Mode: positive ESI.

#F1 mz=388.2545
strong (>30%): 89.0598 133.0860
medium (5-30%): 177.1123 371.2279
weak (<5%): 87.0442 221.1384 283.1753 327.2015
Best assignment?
Best structure, with high confidence: Octaethylene glycol, OCCOCCOCCOCCOCCOCCOCCOCCO (C16H34O9, [M+NH4]+). Likely class: Organooxygen compounds. (p = 0.91). It comes off at 3.4 min.
Possible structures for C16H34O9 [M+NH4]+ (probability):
- Octaethylene glycol, OCCOCCOCCOCCOCCOCCOCCOCCO, p=91%
- something else, p=9%
Peak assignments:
- 87.0442 = C4H7O2+
- 89.0598 = C4H9O2+ from *CCOCCO
- 133.0860 = C6H13O3+ from *CCOCCOCCO
- 177.1123 = C8H17O4+ from *CCOCCOCCOCCO
- 371.2279 = C16H35O9+ (NH3 lost)

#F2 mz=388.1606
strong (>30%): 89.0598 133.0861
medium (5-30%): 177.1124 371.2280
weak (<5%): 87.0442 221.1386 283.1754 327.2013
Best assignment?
C17H26NO9+; most likely C17H22O9 as [M+NH4]+. No structure assigned. (p = 0.87). It comes off at 3.4 min.
Peak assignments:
- 87.0442 = C4H7O2+
- 89.0598 = C4H9O2+
- 133.0861 = C6H13O3+
- 177.1124 = C8H17O4+

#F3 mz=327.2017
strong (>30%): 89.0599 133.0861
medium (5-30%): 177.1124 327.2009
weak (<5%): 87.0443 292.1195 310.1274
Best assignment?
Composition C14H31O8+; not identified further. (p = 1.00). It comes off at 3.2 min.
Peak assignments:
- 89.0599 = C4H9O2+
- 133.0861 = C6H13O3+
- 177.1124 = C8H17O4+
- 327.2009 = precursor

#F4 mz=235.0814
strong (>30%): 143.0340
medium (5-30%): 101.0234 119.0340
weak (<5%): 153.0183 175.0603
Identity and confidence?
C9H15O7+; most likely C9H14O7 as [M+H]+. No structure assigned. Likely class: Carboxylic acids and derivatives. (p = 0.99). It comes off at 3.5 min.
Possible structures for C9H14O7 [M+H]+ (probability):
- Trimethyl citrate, COC(=O)CC(O)(CC(=O)OC)C(=O)OC, p=30%
- 3-ethoxycarbonyl-3-hydroxy-5-methoxy-5-oxopentanoic acid, CCOC(=O)C(O)(CC(=O)O)CC(=O)OC, p=5%
- something else, p=65%
Peak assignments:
- 101.0234 = C4H5O3+
- 119.0340 = C4H7O4+
- 143.0340 = C6H7O4+ (C3H8O3 lost)

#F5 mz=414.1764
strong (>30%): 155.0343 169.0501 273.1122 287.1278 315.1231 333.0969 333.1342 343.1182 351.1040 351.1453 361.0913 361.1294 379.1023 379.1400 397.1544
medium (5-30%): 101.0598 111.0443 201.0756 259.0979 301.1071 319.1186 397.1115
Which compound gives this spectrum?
C19H28NO9+; most likely C19H24O9 as [M+NH4]+. No structure assigned. (p = 0.97). It comes off at 3.5 min.
Peak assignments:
- 101.0598 = C5H9O2+
- 111.0443 = C6H7O2+
- 155.0343 = C7H7O4+
- 169.0501 = C8H9O4+
- 201.0756 = C9H13O5+
- 273.1122 = C16H17O4+
- 287.1278 = C17H19O4+
- 301.1071 = C17H17O5+
- 315.1231 = C18H19O5+ (CH9NO4 lost)
- 319.1186 = C17H19O6+ (C2H9NO3 lost)
- 333.0969 = C17H17O7+ (C2H11NO2 lost)
- 333.1342 = C18H21O6+ (CH7NO3 lost)
- 343.1182 = C19H19O6+ (H9NO3 lost)
- 351.1453 = C18H23O7+ (CH5NO2 lost)
- 361.1294 = C19H21O7+ (2 H2O + NH3 lost)
- 379.1400 = C19H23O8+ (H2O + NH3 lost)

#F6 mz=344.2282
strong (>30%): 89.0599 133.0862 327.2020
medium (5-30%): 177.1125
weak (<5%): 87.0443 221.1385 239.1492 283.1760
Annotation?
Best structure, with high confidence: heptaethylene glycol, OCCOCCOCCOCCOCCOCCOCCO (C14H30O8, [M+NH4]+). Likely class: Organooxygen compounds. (p = 0.96). It comes off at 3.2 min.
Possible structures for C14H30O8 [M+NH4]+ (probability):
- heptaethylene glycol, OCCOCCOCCOCCOCCOCCOCCO, p=96%
- something else, p=4%
Peak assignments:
- 89.0599 = C4H9O2+ from *CCOCCO
- 133.0862 = C6H13O3+ from *CCOCCOCCO
- 177.1125 = C8H17O4+ from *CCOCCOCCOCCO
- 327.2020 = C14H31O8+ (NH3 lost)

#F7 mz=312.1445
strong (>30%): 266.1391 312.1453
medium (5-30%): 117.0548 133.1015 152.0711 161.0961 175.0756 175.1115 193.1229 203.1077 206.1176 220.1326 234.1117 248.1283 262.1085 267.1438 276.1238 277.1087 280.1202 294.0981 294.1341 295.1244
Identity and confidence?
C15H22NO6+; most likely C15H21NO6 as [M+H]+. No structure assigned. (p = 0.90). It comes off at 3.3 min.
Peak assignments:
- 117.0548 = C5H9O3+
- 133.1015 = C10H13+
- 152.0711 = C8H10NO2+
- 161.0961 = C11H13O+
- 175.0756 = C11H11O2+
- 175.1115 = C12H15O+
- 193.1229 = C12H17O2+
- 203.1077 = C13H15O2+
- 206.1176 = C12H16NO2+
- 220.1326 = C13H18NO2+ (C2H4O4 lost)
- 248.1283 = C14H18NO3+ (CH2O2 + H2O lost)
- 262.1085 = C14H16NO4+ (CH6O2 lost)
- 266.1391 = C14H20NO4+ (CH2O2 lost)
- 276.1238 = C15H18NO4+ (2 H2O lost)
- 294.1341 = C15H20NO5+ (H2O lost)
- 312.1453 = precursor

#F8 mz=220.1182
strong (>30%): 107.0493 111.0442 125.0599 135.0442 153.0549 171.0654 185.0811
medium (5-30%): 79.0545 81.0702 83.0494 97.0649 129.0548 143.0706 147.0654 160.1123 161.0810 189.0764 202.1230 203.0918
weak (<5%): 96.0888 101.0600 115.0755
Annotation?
C9H18NO5+; most likely C9H14O5 as [M+NH4]+. No structure assigned. (p = 0.99). It comes off at 3.2 min.
Peak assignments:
- 79.0545 = C6H7+
- 81.0702 = C6H9+
- 83.0494 = C5H7O+
- 97.0649 = C6H9O+
- 101.0600 = C5H9O2+
- 107.0493 = C7H7O+
- 111.0442 = C6H7O2+
- 115.0755 = C6H11O2+
- 125.0599 = C7H9O2+ (C2H9NO3 lost)
- 129.0548 = C6H9O3+ (C3H9NO2 lost)
- 135.0442 = C8H7O2+ (CH11NO3 lost)
- 143.0706 = C7H11O3+ (C2H7NO2 lost)
- 147.0654 = C6H11O4+ (C3H7NO lost)
- 153.0549 = C8H9O3+ (CH9NO2 lost)
- 161.0810 = C7H13O4+ (C2H5NO lost)
- 171.0654 = C8H11O4+ (CH7NO lost)
- 185.0811 = C9H13O4+ (H2O + NH3 lost)
- 189.0764 = C8H13O5+ (CH5N lost)
- 203.0918 = C9H15O5+ (NH3 lost)

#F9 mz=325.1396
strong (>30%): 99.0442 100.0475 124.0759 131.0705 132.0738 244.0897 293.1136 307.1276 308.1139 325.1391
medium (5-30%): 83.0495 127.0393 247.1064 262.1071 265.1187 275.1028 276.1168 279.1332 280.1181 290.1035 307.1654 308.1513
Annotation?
Composition C15H21N2O6+; not identified further. (p = 0.99). It comes off at 3.4 min.
Peak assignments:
- 83.0495 = C5H7O+
- 99.0442 = C5H7O2+
- 124.0759 = C7H10NO+
- 127.0393 = C6H7O3+
- 131.0705 = C6H11O3+
- 262.1071 = C14H16NO4+ (CH5NO2 lost)
- 265.1187 = C13H17N2O4+ (C2H4O2 lost)
- 275.1028 = C14H15N2O4+ (CH6O2 lost)
- 280.1181 = C14H18NO5+ (CH3NO lost)
- 290.1035 = C15H16NO5+ (H2O + NH3 lost)
- 293.1136 = C14H17N2O5+ (CH4O lost)
- 308.1139 = C15H18NO6+ (NH3 lost)
- 325.1391 = precursor

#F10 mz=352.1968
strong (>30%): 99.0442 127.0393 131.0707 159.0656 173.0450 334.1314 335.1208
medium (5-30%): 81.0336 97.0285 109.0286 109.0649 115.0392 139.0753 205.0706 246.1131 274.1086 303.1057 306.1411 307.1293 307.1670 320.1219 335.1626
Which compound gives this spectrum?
C15H30NO8+; most likely C15H26O8 as [M+NH4]+. No structure assigned. (p = 0.93). It comes off at 3.2 min.
Peak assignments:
- 81.0336 = C5H5O+
- 97.0285 = C5H5O2+
- 99.0442 = C5H7O2+
- 109.0286 = C6H5O2+
- 109.0649 = C7H9O+
- 115.0392 = C5H7O3+
- 127.0393 = C6H7O3+
- 131.0707 = C6H11O3+
- 139.0753 = C8H11O2+
- 159.0656 = C7H11O4+
- 173.0450 = C7H9O5+
- 205.0706 = C8H13O6+

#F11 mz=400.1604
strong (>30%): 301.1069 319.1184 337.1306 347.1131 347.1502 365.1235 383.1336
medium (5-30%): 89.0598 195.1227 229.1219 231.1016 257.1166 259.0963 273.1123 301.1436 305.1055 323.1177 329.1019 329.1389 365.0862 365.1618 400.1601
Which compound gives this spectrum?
C18H26NO9+; most likely C18H22O9 as [M+NH4]+. No structure assigned. (p = 0.96). It comes off at 3.4 min.
Peak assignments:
- 89.0598 = C4H9O2+
- 195.1227 = C8H19O5+
- 229.1219 = C15H17O2+
- 231.1016 = C14H15O3+
- 257.1166 = C16H17O3+
- 259.0963 = C15H15O4+
- 273.1123 = C16H17O4+
- 301.1069 = C17H17O5+ (CH9NO4 lost)
- 319.1184 = C17H19O6+ (CH7NO3 lost)
- 329.1019 = C18H17O6+ (H9NO3 lost)
- 347.1131 = C18H19O7+ (2 H2O + NH3 lost)
- 365.1235 = C18H21O8+ (H2O + NH3 lost)
- 383.1336 = C18H23O9+ (NH3 lost)
- 400.1601 = precursor

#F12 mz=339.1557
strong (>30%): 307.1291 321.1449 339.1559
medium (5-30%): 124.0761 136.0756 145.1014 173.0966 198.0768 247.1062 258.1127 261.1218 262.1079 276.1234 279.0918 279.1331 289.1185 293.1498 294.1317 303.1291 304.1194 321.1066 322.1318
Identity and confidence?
Composition C16H23N2O6+; not identified further. (p = 0.98). It comes off at 3.1 min.
Peak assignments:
- 124.0761 = C7H10NO+
- 136.0756 = C8H10NO+
- 145.1014 = C11H13+
- 173.0966 = C12H13O+
- 198.0768 = C9H12NO4+
- 258.1127 = C15H16NO3+ (CH7NO3 lost)
- 262.1079 = C14H16NO4+ (C2H7NO2 lost)
- 276.1234 = C15H18NO4+ (CH5NO2 lost)
- 289.1185 = C15H17N2O4+ (CH6O2 lost)
- 293.1498 = C15H21N2O4+ (CH2O2 lost)
- 307.1291 = C15H19N2O5+ (CH4O lost)
- 321.1449 = C16H21N2O5+ (H2O lost)
- 339.1559 = precursor

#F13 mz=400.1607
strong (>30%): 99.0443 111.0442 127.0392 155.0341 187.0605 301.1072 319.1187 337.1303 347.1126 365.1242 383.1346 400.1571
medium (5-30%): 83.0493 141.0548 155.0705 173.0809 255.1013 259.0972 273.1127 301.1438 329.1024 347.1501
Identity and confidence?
Composition C18H26NO9+; not identified further. (p = 1.00). It comes off at 3.3 min.
Peak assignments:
- 83.0493 = C5H7O+
- 99.0443 = C5H7O2+
- 111.0442 = C6H7O2+
- 127.0392 = C6H7O3+
- 141.0548 = C7H9O3+
- 155.0341 = C7H7O4+
- 155.0705 = C8H11O3+
- 173.0809 = C8H13O4+
- 187.0605 = C8H11O5+
- 255.1013 = C16H15O3+
- 259.0972 = C15H15O4+
- 273.1127 = C16H17O4+
- 301.1072 = C17H17O5+ (CH9NO4 lost)
- 319.1187 = C17H19O6+ (CH7NO3 lost)
- 329.1024 = C18H17O6+ (H9NO3 lost)
- 347.1126 = C18H19O7+ (2 H2O + NH3 lost)
- 365.1242 = C18H21O8+ (H2O + NH3 lost)
- 383.1346 = C18H23O9+ (NH3 lost)
- 400.1571 = precursor

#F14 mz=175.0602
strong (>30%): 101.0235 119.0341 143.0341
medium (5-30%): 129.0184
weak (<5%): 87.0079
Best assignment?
Composition C7H11O5+; not identified further. Likely class: Keto acids and derivatives. (p = 1.00). It comes off at 3.5 min.
Peak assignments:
- 87.0079 = C3H3O3+ (C4H8O2 lost)
- 101.0235 = C4H5O3+ (C3H6O2 lost)
- 119.0341 = C4H7O4+ (C3H4O lost)
- 129.0184 = C5H5O4+ (C2H6O lost)
- 143.0341 = C6H7O4+ (CH4O lost)

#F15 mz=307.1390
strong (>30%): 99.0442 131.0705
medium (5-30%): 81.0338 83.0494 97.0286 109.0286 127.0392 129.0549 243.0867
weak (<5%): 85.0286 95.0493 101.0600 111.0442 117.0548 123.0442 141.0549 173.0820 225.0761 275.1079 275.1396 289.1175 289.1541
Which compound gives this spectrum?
Composition C13H23O8+; not identified further. (p = 1.00). It comes off at 3.6 min.
Peak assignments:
- 81.0338 = C5H5O+
- 83.0494 = C5H7O+
- 95.0493 = C6H7O+
- 97.0286 = C5H5O2+
- 99.0442 = C5H7O2+
- 109.0286 = C6H5O2+
- 117.0548 = C5H9O3+
- 127.0392 = C6H7O3+
- 129.0549 = C6H9O3+
- 131.0705 = C6H11O3+
- 243.0867 = C11H15O6+ (C2H8O2 lost)

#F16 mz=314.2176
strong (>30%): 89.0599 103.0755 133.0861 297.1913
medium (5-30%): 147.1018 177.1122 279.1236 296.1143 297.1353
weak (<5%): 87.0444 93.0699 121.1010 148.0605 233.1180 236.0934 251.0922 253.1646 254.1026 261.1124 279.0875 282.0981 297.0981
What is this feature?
C13H32NO7+; most likely C13H28O7 as [M+NH4]+. No structure assigned. (p = 1.00). It comes off at 3.5 min.
Possible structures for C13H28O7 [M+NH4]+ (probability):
- hexaethylene glycol monomethyl ether, COCCOCCOCCOCCOCCOCCO, p=46%
- something else, p=54%
Peak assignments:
- 89.0599 = C4H9O2+
- 103.0755 = C5H11O2+
- 133.0861 = C6H13O3+
- 147.1018 = C7H15O3+
- 297.1913 = C13H29O7+ (NH3 lost)

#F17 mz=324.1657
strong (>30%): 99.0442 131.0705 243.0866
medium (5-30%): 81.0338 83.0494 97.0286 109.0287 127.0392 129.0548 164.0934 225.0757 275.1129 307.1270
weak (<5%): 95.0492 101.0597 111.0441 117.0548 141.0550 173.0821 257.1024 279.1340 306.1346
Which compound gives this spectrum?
C13H26NO8+; most likely C13H22O8 as [M+NH4]+. No structure assigned. (p = 0.99). It comes off at 3.2 min.
Peak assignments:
- 81.0338 = C5H5O+
- 83.0494 = C5H7O+
- 97.0286 = C5H5O2+
- 99.0442 = C5H7O2+
- 109.0287 = C6H5O2+
- 127.0392 = C6H7O3+
- 129.0548 = C6H9O3+
- 131.0705 = C6H11O3+
- 141.0550 = C7H9O3+
- 225.0757 = C11H13O5+ (C2H13NO3 lost)
- 243.0866 = C11H15O6+ (C2H11NO2 lost)
- 275.1129 = C12H19O7+ (CH7NO lost)

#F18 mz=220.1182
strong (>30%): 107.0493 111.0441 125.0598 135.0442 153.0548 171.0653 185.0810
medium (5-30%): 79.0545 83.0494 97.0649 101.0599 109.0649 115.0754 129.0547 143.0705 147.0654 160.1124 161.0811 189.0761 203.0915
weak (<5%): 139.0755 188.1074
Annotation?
C9H18NO5+; most likely C9H14O5 as [M+NH4]+. No structure assigned. (p = 0.99). It comes off at 3.3 min.
Peak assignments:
- 79.0545 = C6H7+
- 83.0494 = C5H7O+
- 97.0649 = C6H9O+
- 101.0599 = C5H9O2+
- 107.0493 = C7H7O+
- 109.0649 = C7H9O+
- 111.0441 = C6H7O2+
- 115.0754 = C6H11O2+
- 125.0598 = C7H9O2+ (C2H9NO3 lost)
- 129.0547 = C6H9O3+ (C3H9NO2 lost)
- 135.0442 = C8H7O2+ (CH11NO3 lost)
- 139.0755 = C8H11O2+ (CH7NO3 lost)
- 143.0705 = C7H11O3+ (C2H7NO2 lost)
- 147.0654 = C6H11O4+ (C3H7NO lost)
- 153.0548 = C8H9O3+ (CH9NO2 lost)
- 161.0811 = C7H13O4+ (C2H5NO lost)
- 171.0653 = C8H11O4+ (CH7NO lost)
- 185.0810 = C9H13O4+ (H2O + NH3 lost)
- 189.0761 = C8H13O5+ (CH5N lost)
- 203.0915 = C9H15O5+ (NH3 lost)

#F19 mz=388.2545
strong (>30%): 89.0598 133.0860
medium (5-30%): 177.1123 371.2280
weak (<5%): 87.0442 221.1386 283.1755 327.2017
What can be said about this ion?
Best structure, with high confidence: Octaethylene glycol, OCCOCCOCCOCCOCCOCCOCCOCCO (C16H34O9, [M+NH4]+). Likely class: Organooxygen compounds. (p = 0.91). It comes off at 3.2 min.
Possible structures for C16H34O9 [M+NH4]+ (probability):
- Octaethylene glycol, OCCOCCOCCOCCOCCOCCOCCOCCO, p=91%
- something else, p=9%
Peak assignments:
- 87.0442 = C4H7O2+
- 89.0598 = C4H9O2+ from *CCOCCO
- 133.0860 = C6H13O3+ from *CCOCCOCCO
- 177.1123 = C8H17O4+ from *CCOCCOCCOCCO
- 371.2280 = C16H35O9+ (NH3 lost)

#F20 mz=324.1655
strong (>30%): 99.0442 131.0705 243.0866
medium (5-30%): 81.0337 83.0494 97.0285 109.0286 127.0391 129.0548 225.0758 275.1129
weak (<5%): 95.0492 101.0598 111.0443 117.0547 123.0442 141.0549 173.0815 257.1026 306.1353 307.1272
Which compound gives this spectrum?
C13H26NO8+; most likely C13H22O8 as [M+NH4]+. No structure assigned. (p = 0.99). It comes off at 3.6 min.
Peak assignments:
- 81.0337 = C5H5O+
- 83.0494 = C5H7O+
- 97.0285 = C5H5O2+
- 99.0442 = C5H7O2+
- 109.0286 = C6H5O2+
- 127.0391 = C6H7O3+
- 129.0548 = C6H9O3+
- 131.0705 = C6H11O3+
- 141.0549 = C7H9O3+
- 225.0758 = C11H13O5+ (C2H13NO3 lost)
- 243.0866 = C11H15O6+ (C2H11NO2 lost)
- 275.1129 = C12H19O7+ (CH7NO lost)

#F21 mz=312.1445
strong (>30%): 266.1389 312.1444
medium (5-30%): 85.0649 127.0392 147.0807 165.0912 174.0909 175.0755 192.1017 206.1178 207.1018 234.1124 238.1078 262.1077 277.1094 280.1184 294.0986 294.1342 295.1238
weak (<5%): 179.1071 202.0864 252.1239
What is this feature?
C15H22NO6+; most likely C15H21NO6 as [M+H]+. No structure assigned. (p = 0.88). It comes off at 3.5 min.
Possible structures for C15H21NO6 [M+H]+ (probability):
- Domoic acid, CC(=CC=CC(C)C(=O)O)C1CNC(C(=O)O)C1CC(=O)O, p=21%
- something else, p=79%
Peak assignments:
- 85.0649 = C5H9O+
- 127.0392 = C6H7O3+
- 147.0807 = C10H11O+
- 165.0912 = C10H13O2+
- 174.0909 = C11H12NO+
- 175.0755 = C11H11O2+
- 179.1071 = C11H15O2+
- 192.1017 = C11H14NO2+
- 202.0864 = C12H12NO2+
- 206.1178 = C12H16NO2+
- 207.1018 = C12H15O3+
- 234.1124 = C13H16NO3+ (C2H6O3 lost)
- 238.1078 = C12H16NO4+ (C3H6O2 lost)
- 252.1239 = C13H18NO4+ (C2H4O2 lost)
- 262.1077 = C14H16NO4+ (CH6O2 lost)
- 266.1389 = C14H20NO4+ (CH2O2 lost)
- 280.1184 = C14H18NO5+ (CH4O lost)
- 294.1342 = C15H20NO5+ (H2O lost)
- 312.1444 = precursor

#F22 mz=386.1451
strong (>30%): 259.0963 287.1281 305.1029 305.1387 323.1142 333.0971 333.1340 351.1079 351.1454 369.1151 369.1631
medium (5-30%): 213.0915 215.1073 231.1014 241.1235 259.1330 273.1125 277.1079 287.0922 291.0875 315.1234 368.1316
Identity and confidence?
C17H24NO9+; most likely C17H20O9 as [M+NH4]+. No structure assigned. (p = 0.94). It comes off at 3.3 min.
Peak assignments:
- 213.0915 = C14H13O2+
- 215.1073 = C14H15O2+
- 231.1014 = C14H15O3+
- 241.1235 = C16H17O2+
- 259.0963 = C15H15O4+
- 259.1330 = C16H19O3+
- 273.1125 = C16H17O4+
- 277.1079 = C15H17O5+
- 287.0922 = C16H15O5+ (CH9NO4 lost)
- 291.0875 = C15H15O6+ (C2H9NO3 lost)
- 305.1029 = C16H17O6+ (CH7NO3 lost)
- 333.0971 = C17H17O7+ (2 H2O + NH3 lost)
- 351.1079 = C17H19O8+ (H2O + NH3 lost)

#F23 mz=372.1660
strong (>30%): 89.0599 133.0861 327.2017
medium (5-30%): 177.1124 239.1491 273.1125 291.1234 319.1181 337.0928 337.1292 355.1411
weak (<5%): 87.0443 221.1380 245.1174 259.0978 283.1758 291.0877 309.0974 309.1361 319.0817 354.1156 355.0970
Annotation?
C17H26NO8+; most likely C17H22O8 as [M+NH4]+. No structure assigned. (p = 0.97). It comes off at 3.2 min.
Peak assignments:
- 87.0443 = C4H7O2+
- 89.0599 = C4H9O2+
- 133.0861 = C6H13O3+
- 177.1124 = C8H17O4+
- 221.1380 = C10H21O5+
- 273.1125 = C16H17O4+ (CH9NO4 lost)
- 291.1234 = C16H19O5+ (CH7NO3 lost)
- 309.0974 = C15H17O7+ (C2H9NO lost)
- 319.1181 = C17H19O6+ (2 H2O + NH3 lost)
- 337.1292 = C17H21O7+ (H2O + NH3 lost)

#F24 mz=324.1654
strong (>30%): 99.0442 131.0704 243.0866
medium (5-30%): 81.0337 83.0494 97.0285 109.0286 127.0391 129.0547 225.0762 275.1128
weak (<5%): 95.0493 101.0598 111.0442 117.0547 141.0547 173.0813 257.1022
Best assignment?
C13H26NO8+; most likely C13H22O8 as [M+NH4]+. No structure assigned. (p = 0.99). It comes off at 3.3 min.
Peak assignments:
- 81.0337 = C5H5O+
- 83.0494 = C5H7O+
- 97.0285 = C5H5O2+
- 99.0442 = C5H7O2+
- 109.0286 = C6H5O2+
- 127.0391 = C6H7O3+
- 129.0547 = C6H9O3+
- 131.0704 = C6H11O3+
- 225.0762 = C11H13O5+ (C2H13NO3 lost)
- 243.0866 = C11H15O6+ (C2H11NO2 lost)
- 275.1128 = C12H19O7+ (CH7NO lost)

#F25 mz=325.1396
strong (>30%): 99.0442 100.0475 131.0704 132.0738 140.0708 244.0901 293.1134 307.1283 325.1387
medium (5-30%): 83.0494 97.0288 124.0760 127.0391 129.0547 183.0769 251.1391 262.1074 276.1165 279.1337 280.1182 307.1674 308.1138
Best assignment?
Composition C15H21N2O6+; not identified further. (p = 0.99). It comes off at 3.3 min.
Peak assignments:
- 83.0494 = C5H7O+
- 97.0288 = C5H5O2+
- 99.0442 = C5H7O2+
- 124.0760 = C7H10NO+
- 127.0391 = C6H7O3+
- 129.0547 = C6H9O3+
- 131.0704 = C6H11O3+
- 140.0708 = C7H10NO2+
- 183.0769 = C8H11N2O3+
- 251.1391 = C13H19N2O3+ (C2H2O3 lost)
- 262.1074 = C14H16NO4+ (CH5NO2 lost)
- 279.1337 = C14H19N2O4+ (CH2O2 lost)
- 280.1182 = C14H18NO5+ (CH3NO lost)
- 293.1134 = C14H17N2O5+ (CH4O lost)
- 307.1283 = C15H19N2O5+ (H2O lost)
- 308.1138 = C15H18NO6+ (NH3 lost)
- 325.1387 = precursor

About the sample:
Source given for the study: Ocean Environmental Samples
MS platform: Q Exactive
This injection: method: Q Exactive
Dataset: 220420 EcoHABMBARI0421 EnvMetabOrbi
Accession: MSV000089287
